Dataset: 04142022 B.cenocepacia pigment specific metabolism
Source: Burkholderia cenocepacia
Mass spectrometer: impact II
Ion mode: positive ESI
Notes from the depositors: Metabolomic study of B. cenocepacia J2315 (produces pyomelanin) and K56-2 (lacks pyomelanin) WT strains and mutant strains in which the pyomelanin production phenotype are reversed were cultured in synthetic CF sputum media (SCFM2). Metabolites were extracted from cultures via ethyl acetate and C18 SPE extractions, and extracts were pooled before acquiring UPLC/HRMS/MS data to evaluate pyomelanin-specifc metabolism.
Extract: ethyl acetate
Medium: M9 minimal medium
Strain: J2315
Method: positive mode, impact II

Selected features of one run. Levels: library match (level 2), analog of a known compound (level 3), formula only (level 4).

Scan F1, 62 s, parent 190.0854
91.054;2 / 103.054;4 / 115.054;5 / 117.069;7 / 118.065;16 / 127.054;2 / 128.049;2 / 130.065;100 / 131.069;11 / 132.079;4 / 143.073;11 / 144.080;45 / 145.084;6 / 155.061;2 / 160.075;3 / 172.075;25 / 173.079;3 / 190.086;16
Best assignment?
Level 3: related to the [M+H]+ ion of Indolelactic acid, O=C(O)C(O)Cc1c[nH]c2ccccc12, with -O (-15.9949 Da). Likely C11H11NO2, observed as [M+H]+. Suggests one oxygen fewer (a deoxy form). The link is tentative.
Peaks:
- 91.054 C7H7+
- 103.054 C8H7+
- 115.054 C9H7+
- 117.069 C9H9+
- 118.065 C8H8N+
- 128.049 C9H6N+
- 130.065 C9H8N+
- 144.080 C10H10N+
- 160.075 C10H10NO+
- 172.075 C11H10NO+
- 190.086 precursor

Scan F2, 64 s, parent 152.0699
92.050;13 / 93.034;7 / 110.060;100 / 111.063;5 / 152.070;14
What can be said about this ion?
Ion C8H10NO2+, likely [M+H]+ of C8H9NO2; structure open. (p = 0.97).
Peaks:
- 92.050 C6H6N+
- 93.034 C6H5O+
- 110.060 C6H8NO+
- 152.070 precursor
Chance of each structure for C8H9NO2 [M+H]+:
- Acetaminophen, CC(=O)Nc1ccc(O)cc1, p=43%
- 2-Acetamidophenol, CC(=O)Nc1ccccc1O, p=18%
- not listed, p=39%

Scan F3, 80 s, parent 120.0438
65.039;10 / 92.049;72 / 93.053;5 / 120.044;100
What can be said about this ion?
Best structure, with high confidence: 2-Aminobenzoic acid, Nc1ccccc1C(=O)O (C7H7NO2, [M+H-H2O]+). (p = 0.94).
Peaks:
- 65.039 C5H5+
- 92.049 C6H6N+
- 120.044 precursor
Chance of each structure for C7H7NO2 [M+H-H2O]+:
- 2-Aminobenzoic acid, Nc1ccccc1C(=O)O, p=94%
- not listed, p=6%

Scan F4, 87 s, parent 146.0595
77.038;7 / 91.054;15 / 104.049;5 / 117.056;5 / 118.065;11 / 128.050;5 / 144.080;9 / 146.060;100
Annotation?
The ion is C9H8NO+. Likely class: Indoles and derivatives. (p = 1.00).
Peaks:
- 77.038 C6H5+
- 91.054 C7H7+
- 104.049 C7H6N+
- 118.065 C8H8N+
- 128.050 C9H6N+
- 146.060 precursor

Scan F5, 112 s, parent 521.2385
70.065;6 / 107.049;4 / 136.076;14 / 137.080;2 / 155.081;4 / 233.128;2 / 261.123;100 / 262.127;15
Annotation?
The ion is C28H33N4O6+. Likely class: Carboxylic acids and derivatives. (p = 1.00).
Peaks:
- 70.065 C4H8N+
- 136.076 C8H10NO+
- 155.081 C7H11N2O2+
- 261.123 C14H17N2O3+

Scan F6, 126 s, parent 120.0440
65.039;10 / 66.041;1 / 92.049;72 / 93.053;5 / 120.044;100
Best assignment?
Best structure, with high confidence: 2-Aminobenzoic acid, Nc1ccccc1C(=O)O (C7H7NO2, [M+H-H2O]+). (p = 0.94).
Peaks:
- 65.039 C5H5+
- 92.049 C6H6N+
- 120.044 precursor
Chance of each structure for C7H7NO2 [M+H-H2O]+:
- 2-Aminobenzoic acid, Nc1ccccc1C(=O)O, p=94%
- not listed, p=6%

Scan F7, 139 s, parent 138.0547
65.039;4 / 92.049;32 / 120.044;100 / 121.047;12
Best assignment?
The ion is C7H8NO2+. (p = 1.00).
Peaks:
- 92.049 C6H6N+
- 120.044 C7H6NO+

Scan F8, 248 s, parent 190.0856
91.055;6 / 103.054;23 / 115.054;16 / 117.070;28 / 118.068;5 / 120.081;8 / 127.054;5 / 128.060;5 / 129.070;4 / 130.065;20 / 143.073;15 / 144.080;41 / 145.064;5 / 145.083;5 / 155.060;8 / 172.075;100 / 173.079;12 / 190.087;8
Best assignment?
Level 3: related to the [M+H]+ ion of Dereplicator Identification - Pediculine, CC1C=C(CO)c2ccncc21, with +CO (+27.9949 Da). Formula C11H11NO2, [M+H]+. The scaffold is a hypothesis.
Peaks:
- 91.055 C7H7+
- 103.054 C8H7+
- 115.054 C9H7+
- 117.070 C9H9+
- 120.081 C8H10N+
- 127.054 C10H7+
- 130.065 C9H8N+
- 144.080 C10H10N+
- 145.064 C10H9O+
- 172.075 C11H10NO+
- 190.087 precursor

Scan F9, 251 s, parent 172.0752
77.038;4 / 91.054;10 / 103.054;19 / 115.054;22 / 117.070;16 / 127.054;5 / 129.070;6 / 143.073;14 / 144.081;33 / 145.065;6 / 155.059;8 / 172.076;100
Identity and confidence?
The ion is C11H10NO+. (p = 1.00) May be an in-source fragment of F8.
Peaks:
- 77.038 C6H5+
- 91.054 C7H7+
- 103.054 C8H7+
- 115.054 C9H7+
- 117.070 C9H9+
- 127.054 C10H7+
- 129.070 C10H9+
- 144.081 C10H10N+
- 145.065 C10H9O+
- 172.076 precursor

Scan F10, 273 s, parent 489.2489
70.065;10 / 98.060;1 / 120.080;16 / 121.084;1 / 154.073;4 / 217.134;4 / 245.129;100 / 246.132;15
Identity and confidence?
The ion is C28H33N4O4+. Likely class: Carboxylic acids and derivatives. (p = 1.00).
Peaks:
- 70.065 C4H8N+
- 120.080 C8H10N+
- 217.134 C13H17N2O+
- 245.129 C14H17N2O2+

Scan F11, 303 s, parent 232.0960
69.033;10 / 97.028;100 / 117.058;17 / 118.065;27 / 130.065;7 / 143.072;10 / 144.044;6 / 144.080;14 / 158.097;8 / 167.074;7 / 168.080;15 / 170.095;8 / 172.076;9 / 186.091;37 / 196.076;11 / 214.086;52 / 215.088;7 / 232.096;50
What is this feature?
Ion C13H14NO3+, likely [M+H]+ of C13H13NO3; structure open. (p = 0.94).
Peaks:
- 69.033 C4H5O+
- 97.028 C5H5O2+
- 118.065 C8H8N+
- 130.065 C9H8N+
- 144.044 C9H6NO+
- 144.080 C10H10N+
- 158.097 C11H12N+
- 168.080 C12H10N+
- 170.095 C12H12N+
- 172.076 C11H10NO+
- 186.091 C12H12NO+
- 196.076 C13H10NO+
- 214.086 C13H12NO2+
- 232.096 precursor

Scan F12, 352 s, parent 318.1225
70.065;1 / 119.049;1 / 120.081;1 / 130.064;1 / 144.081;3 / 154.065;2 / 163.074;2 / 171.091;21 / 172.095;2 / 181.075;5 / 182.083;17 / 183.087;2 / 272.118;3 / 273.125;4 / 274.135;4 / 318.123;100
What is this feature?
The ion is C19H16N3O2+. (p = 0.95).
Peaks:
- 70.065 C4H8N+
- 119.049 C8H7O+
- 120.081 C8H10N+
- 130.064 C9H8N+
- 144.081 C10H10N+
- 154.065 C11H8N+
- 163.074 C10H11O2+
- 171.091 C11H11N2+
- 181.075 C12H9N2+
- 272.118 C18H14N3+
- 274.135 C18H16N3+
- 318.123 precursor

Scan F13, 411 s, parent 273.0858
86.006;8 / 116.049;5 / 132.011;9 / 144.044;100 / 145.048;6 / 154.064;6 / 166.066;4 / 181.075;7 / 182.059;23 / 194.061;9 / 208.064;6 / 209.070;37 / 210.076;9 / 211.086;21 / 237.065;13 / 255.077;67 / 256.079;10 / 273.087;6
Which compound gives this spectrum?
Ion C14H13N2O4+, likely [M+H]+ of C14H12N2O4; structure open. (p = 0.97).
Peaks:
- 116.049 C8H6N+
- 144.044 C9H6NO+
- 154.064 C11H8N+
- 166.066 C12H8N+
- 181.075 C12H9N2+
- 182.059 C12H8NO+
- 194.061 C13H8NO+
- 209.070 C13H9N2O+
- 211.086 C13H11N2O+
- 237.065 C14H9N2O2+
- 255.077 C14H11N2O3+
- 273.087 precursor
Chance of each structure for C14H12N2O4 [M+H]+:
- Nc1ccc(-c2ccc(N)c(C(=O)O)c2)cc1C(=O)O, p=15%
- O=C(O)CC(O)c1ncc(-c2c[nH]c3ccccc23)o1 (in silico), p=4%
- 1,4,10,10a-tetrahydrophenazine-1,6-dicarboxylic acid, O=C(O)c1cccc2c1N=C1CC=CC(C(=O)O)C1N2, p=3%
- not listed, p=78%

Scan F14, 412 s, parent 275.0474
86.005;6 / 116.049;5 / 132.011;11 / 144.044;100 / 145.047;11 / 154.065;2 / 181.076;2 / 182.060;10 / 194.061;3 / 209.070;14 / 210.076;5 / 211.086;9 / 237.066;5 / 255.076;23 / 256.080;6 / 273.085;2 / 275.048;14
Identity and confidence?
Ion C13H11N2O3S+, likely [M+H]+ of C13H10N2O3S; structure open. (p = 0.93).
Peaks:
- 86.005 C3H4NS+
- 116.049 C8H6N+
- 132.011 C4H6NO2S+
- 144.044 C9H6NO+
- 182.060 C12H8NO+
- 209.070 C13H9N2O+
- 211.086 C13H11N2O+
- 275.048 precursor
Chance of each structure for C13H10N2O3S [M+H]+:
- Indolokine A4, O=C(C1=NC(C(=O)O)CS1)c1c[nH]c2ccccc12, p=49%
- not listed, p=51%

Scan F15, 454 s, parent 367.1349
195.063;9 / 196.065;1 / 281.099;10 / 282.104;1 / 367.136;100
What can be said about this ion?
The ion is C16H24NaO8+. (p = 0.97).
Peaks:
- 195.063 C8H12NaO4+
- 367.136 precursor

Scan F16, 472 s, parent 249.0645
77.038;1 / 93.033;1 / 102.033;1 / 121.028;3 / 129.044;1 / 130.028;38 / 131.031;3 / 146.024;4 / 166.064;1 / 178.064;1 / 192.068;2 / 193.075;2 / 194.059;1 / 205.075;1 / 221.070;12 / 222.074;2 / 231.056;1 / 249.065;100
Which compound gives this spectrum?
Neutral formula C15H8N2O2 ([M+H]+); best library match Tryptanthrin, SMILES O=c1c2ccccc2nc2n1-c1ccccc1C2=O. Compound class: Diazanaphthalenes.
Peaks:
- 121.028 C7H5O2+
- 166.064 C12H8N+
- 193.075 C13H9N2+
- 205.075 C14H9N2+
- 221.070 C14H9N2O+
- 249.065 precursor

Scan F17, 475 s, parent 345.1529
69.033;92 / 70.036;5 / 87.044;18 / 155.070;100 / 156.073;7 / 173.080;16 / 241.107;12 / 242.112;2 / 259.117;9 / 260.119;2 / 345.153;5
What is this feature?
The ion is C16H25O8+. (p = 0.97).
Peaks:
- 69.033 C4H5O+
- 87.044 C4H7O2+
- 155.070 C8H11O3+
- 173.080 C8H13O4+
- 241.107 C12H17O5+
- 259.117 C12H19O6+
- 345.153 precursor

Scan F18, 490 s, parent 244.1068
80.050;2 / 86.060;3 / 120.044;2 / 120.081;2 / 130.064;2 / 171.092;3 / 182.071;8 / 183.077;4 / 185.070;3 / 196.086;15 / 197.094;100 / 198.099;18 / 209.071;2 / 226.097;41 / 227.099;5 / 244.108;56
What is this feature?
Ion C13H14N3O2+, likely [M+H]+ of C13H13N3O2; structure open. (p = 0.79).
Peaks:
- 182.071 C11H8N3+
- 196.086 C12H10N3+
- 226.097 C13H12N3O+
- 244.108 precursor

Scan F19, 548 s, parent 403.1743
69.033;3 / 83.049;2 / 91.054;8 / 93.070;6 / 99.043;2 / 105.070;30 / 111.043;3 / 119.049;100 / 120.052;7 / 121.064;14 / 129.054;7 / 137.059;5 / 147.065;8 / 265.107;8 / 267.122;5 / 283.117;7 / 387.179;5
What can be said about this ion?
Ion C22H27O7+, likely [M+H]+ of C22H26O7; structure open. Likely class: Benzene and substituted derivatives. (p = 0.96).
Peaks:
- 91.054 C7H7+
- 93.070 C7H9+
- 105.070 C8H9+
- 119.049 C8H7O+
- 121.064 C8H9O+
- 129.054 C6H9O3+
- 137.059 C8H9O2+
- 147.065 C6H11O4+
- 265.107 C14H17O5+
- 267.122 C14H19O5+
- 283.117 C14H19O6+
Chance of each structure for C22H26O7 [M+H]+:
- Cc1ccc(C2OC3COC(c4ccc(CO)cc4)OC3C(C(O)CO)O2)cc1 (in silico), p=6%
- Cc1ccc(C2OCC3OC(c4ccc(CO)cc4)OC(C(O)CO)C3O2)cc1 (in silico), p=4%
- Cc1ccc(C(=O)OCC(O)C(O)C(O)C2COC(c3ccc(C)cc3)O2)cc1 (in silico), p=4%
- not listed, p=86%

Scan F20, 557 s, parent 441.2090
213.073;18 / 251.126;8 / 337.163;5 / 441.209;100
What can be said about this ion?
Ion C20H34NaO9+, likely [M+Na]+ of C20H34O9; structure open. (p = 0.97).
Peaks:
- 213.073 C8H14NaO5+
- 441.209 precursor

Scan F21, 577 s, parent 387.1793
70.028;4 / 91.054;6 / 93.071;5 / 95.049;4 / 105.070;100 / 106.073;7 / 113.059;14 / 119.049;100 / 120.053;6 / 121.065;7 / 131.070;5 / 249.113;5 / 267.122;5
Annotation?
Ion C22H27O6+, likely [M+H]+ of C22H26O6; structure open. Likely class: Benzene and substituted derivatives. (p = 0.98).
Peaks:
- 91.054 C7H7+
- 93.071 C7H9+
- 95.049 C6H7O+
- 105.070 C8H9+
- 113.059 C6H9O2+
- 119.049 C8H7O+
- 121.065 C8H9O+
- 131.070 C6H11O3+
- 249.113 C14H17O4+
- 267.122 C14H19O5+
Chance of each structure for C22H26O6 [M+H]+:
- Cc1ccc(C2OC3COC(c4ccc(C)cc4)OC3C(C(O)CO)O2)cc1, p=30%
- Cc1ccc(C2OCC(C(O)C(O)C3COC(c4ccc(C)cc4)O3)O2)cc1, p=4%
- not listed, p=66%

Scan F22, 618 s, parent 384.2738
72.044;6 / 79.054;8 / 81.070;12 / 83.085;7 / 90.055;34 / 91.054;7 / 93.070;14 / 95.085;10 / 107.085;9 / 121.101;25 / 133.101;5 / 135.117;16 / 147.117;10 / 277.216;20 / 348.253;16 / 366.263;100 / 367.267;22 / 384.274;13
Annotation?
Ion C21H38NO5+, likely [M+H]+ of C21H37NO5; structure open. (p = 0.91).
Peaks:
- 72.044 C3H6NO+
- 79.054 C6H7+
- 81.070 C6H9+
- 83.085 C6H11+
- 90.055 C3H8NO2+
- 91.054 C7H7+
- 93.070 C7H9+
- 95.085 C7H11+
- 107.085 C8H11+
- 121.101 C9H13+
- 133.101 C10H13+
- 135.117 C10H15+
- 147.117 C11H15+
- 277.216 C18H29O2+
- 348.253 C21H34NO3+
- 366.263 C21H36NO4+
- 384.274 precursor

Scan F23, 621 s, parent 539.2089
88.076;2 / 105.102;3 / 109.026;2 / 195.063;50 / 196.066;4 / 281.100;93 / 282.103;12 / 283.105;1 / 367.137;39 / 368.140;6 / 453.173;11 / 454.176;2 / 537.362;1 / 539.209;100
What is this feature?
The ion is C24H36NaO12+. (p = 1.00).
Peaks:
- 195.063 C8H12NaO4+
- 539.209 precursor

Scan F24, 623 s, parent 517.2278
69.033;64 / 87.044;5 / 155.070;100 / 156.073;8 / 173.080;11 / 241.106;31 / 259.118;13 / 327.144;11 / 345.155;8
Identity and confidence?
The ion is C24H37O12+. (p = 0.94).
Peaks:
- 69.033 C4H5O+
- 87.044 C4H7O2+
- 155.070 C8H11O3+
- 173.080 C8H13O4+
- 241.106 C12H17O5+
- 259.118 C12H19O6+
- 327.144 C16H23O7+
- 345.155 C16H25O8+

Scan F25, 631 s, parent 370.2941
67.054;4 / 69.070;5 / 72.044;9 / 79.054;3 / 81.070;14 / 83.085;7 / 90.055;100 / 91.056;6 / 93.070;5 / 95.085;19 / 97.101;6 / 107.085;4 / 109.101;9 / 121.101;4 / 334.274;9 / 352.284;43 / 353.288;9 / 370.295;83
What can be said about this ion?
The ion is C21H40NO4+. (p = 1.00).
Peaks:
- 67.054 C5H7+
- 69.070 C5H9+
- 72.044 C3H6NO+
- 81.070 C6H9+
- 83.085 C6H11+
- 90.055 C3H8NO2+
- 93.070 C7H9+
- 95.085 C7H11+
- 97.101 C7H13+
- 109.101 C8H13+
- 334.274 C21H36NO2+
- 352.284 C21H38NO3+
- 370.295 precursor

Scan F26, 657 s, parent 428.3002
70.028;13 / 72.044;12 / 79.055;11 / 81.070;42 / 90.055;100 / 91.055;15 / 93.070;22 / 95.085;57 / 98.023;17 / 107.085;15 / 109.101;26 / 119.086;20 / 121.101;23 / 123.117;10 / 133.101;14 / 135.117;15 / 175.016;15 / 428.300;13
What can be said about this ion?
Tentative composition C23H42NO6+. (p = 0.53).
Peaks:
- 70.028 C3H4NO+
- 72.044 C3H6NO+
- 79.055 C6H7+
- 81.070 C6H9+
- 90.055 C3H8NO2+
- 91.055 C7H7+
- 93.070 C7H9+
- 95.085 C7H11+
- 98.023 C4H4NO2+
- 107.085 C8H11+
- 109.101 C8H13+
- 119.086 C9H11+
- 121.101 C9H13+
- 123.117 C9H15+
- 133.101 C10H13+
- 135.117 C10H15+
- 428.300 precursor

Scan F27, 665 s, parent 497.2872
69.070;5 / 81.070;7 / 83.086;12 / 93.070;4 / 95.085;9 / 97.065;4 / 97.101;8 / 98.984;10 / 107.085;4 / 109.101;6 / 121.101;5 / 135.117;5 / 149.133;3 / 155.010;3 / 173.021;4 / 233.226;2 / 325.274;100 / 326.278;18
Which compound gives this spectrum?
Ion C23H46O9P+, likely [M+H]+ of C23H45O9P; structure open. Likely class: Glycerophospholipids. (p = 0.98).
Peaks:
- 69.070 C5H9+
- 81.070 C6H9+
- 83.086 C6H11+
- 95.085 C7H11+
- 97.065 C6H9O+
- 97.101 C7H13+
- 98.984 H4O4P+
- 109.101 C8H13+
- 121.101 C9H13+
- 135.117 C10H15+
- 325.274 C20H37O3+

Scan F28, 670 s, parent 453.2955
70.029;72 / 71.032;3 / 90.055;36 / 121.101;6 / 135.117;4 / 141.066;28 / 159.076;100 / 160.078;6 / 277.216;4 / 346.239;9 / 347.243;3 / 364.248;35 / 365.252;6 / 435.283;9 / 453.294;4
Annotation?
The ion is C24H41N2O6+. Likely class: Carboxylic acids and derivatives. (p = 0.94).
Peaks:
- 70.029 C3H4NO+
- 90.055 C3H8NO2+
- 121.101 C9H13+
- 135.117 C10H15+
- 141.066 C6H9N2O2+
- 159.076 C6H11N2O3+
- 277.216 C18H29O2+
- 346.239 C21H32NO3+
- 364.248 C21H34NO4+
- 435.283 C24H39N2O5+
- 453.294 precursor

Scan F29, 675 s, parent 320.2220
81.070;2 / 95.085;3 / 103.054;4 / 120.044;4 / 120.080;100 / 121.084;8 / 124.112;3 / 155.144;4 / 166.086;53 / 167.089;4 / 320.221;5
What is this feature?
Level 2: Phe-C10:0 | C19H29NO3 | [M+H]+ | CCCCCCCCCC(=O)NC(Cc1ccccc1)C(=O)O.
Peaks:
- 81.070 C6H9+
- 95.085 C7H11+
- 103.054 C8H7+
- 120.080 C8H10N+ phenylalanine immonium
- 155.144 C10H19O+ (*C(=O)CCCCCCCCC)
- 166.086 C9H12NO2+ (*NC(Cc1ccccc1)C(=O)O)
- 320.221 precursor
